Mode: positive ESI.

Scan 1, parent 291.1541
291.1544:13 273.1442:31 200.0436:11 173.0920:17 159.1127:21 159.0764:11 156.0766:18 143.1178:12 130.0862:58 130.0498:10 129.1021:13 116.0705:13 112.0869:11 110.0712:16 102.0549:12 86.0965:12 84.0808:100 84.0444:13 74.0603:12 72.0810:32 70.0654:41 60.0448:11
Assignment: C12H23N2O6+; most likely C12H22N2O6 as [M+H]+. No structure assigned. Observed at 19 s.
Peaks:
60.0448 = C2H6NO+
70.0654 = C4H8N+
72.0810 = C4H10N+
74.0603 = C3H8NO+
84.0444 = C4H6NO+
84.0808 = C5H10N+
86.0965 = C5H12N+
102.0549 = C4H8NO2+
116.0705 = C5H10NO2+
130.0498 = C5H8NO3+
130.0862 = C6H12NO2+
143.1178 = C7H15N2O+
159.0764 = C6H11N2O3+
159.1127 = C7H15N2O2+
173.0920 = C7H13N2O3+
273.1442 = C12H21N2O5+ loss of H2O
291.1544 = C12H23N2O6+ precursor

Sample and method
Sample origin: Mus musculus
Instrument: Q Exactive
Strain: C57BL/6N
Method: C18 UHPLC, Q Exactive, positive mode
Material: feces
Data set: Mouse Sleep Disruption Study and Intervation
Tags: Sleep Disruption
